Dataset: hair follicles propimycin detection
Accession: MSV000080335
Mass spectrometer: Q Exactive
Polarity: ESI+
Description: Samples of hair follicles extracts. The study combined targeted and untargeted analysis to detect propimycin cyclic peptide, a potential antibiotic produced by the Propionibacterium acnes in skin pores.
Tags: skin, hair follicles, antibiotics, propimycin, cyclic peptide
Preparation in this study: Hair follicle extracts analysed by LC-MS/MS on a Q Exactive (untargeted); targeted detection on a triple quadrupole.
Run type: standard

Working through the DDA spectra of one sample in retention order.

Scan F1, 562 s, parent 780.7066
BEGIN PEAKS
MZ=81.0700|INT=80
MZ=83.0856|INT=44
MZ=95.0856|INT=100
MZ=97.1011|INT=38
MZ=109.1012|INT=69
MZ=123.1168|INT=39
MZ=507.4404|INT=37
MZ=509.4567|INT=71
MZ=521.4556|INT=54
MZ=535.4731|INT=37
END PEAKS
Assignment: Level 3: TG 45:1 | C48H90O6 | [M+NH4]+.
Peak assignments: 535.4731 C34H63O4+; 521.4556 C33H61O4+; 509.4567 C32H61O4+; 507.4404 C32H59O4+; 123.1168 C9H15+; 109.1012 C8H13+; 97.1011 C7H13+; 95.0856 C7H11+; 83.0856 C6H11+; 81.0700 C6H9+

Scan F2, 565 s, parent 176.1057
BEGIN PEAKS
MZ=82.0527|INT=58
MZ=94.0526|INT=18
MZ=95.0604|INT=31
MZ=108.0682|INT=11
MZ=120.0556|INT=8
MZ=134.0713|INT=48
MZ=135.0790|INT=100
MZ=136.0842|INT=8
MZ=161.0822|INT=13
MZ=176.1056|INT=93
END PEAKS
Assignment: Composition C9H15NNaO+; not identified further. This ion alone may not settle the call. (p = 0.93).
Peak assignments: 176.1056 C9H15NNaO+ (precursor); 135.0790 C7H12NaO+ (loss of C2H3N)

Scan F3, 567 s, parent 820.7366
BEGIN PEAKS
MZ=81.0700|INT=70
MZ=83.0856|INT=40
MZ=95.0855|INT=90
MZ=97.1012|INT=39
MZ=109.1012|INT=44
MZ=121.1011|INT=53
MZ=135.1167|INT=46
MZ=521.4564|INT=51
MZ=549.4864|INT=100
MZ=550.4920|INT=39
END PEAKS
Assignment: [M+NH4]+ of TG 48:2, C51H94O6 (rule-based lipid annotation).
Peak assignments: 549.4864 C35H65O4+; 521.4564 C33H61O4+; 135.1167 C10H15+; 121.1011 C9H13+; 109.1012 C8H13+; 97.1012 C7H13+; 95.0855 C7H11+; 83.0856 C6H11+; 81.0700 C6H9+

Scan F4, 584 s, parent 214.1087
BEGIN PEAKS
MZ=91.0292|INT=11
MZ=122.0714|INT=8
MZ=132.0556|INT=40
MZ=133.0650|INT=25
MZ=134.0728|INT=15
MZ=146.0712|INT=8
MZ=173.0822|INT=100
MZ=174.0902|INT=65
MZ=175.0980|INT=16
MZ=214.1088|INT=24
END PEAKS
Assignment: Composition C11H12N5+; not identified further. (p = 0.96).
Peak assignments: 214.1088 C11H12N5+ (precursor); 175.0980 C9H11N4+ (loss of C2HN); 173.0822 C9H9N4+ (loss of C2H3N); 146.0712 C8H8N3+ (loss of C3H4N2); 132.0556 C7H6N3+ (loss of C4H6N2); 122.0714 C6H8N3+ (loss of C5H4N2); 91.0292 C5H3N2+

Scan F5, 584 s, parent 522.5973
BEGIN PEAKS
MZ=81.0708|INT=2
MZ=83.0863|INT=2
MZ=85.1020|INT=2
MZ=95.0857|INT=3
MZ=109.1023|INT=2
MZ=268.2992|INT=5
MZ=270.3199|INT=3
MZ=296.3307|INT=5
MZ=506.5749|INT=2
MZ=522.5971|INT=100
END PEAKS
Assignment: Composition C36H76N+; not identified further. (p = 0.98).
Peak assignments: 522.5971 C36H76N+ (precursor); 296.3307 C20H42N+; 268.2992 C18H38N+; 85.1020 C6H13+; 83.0863 C6H11+
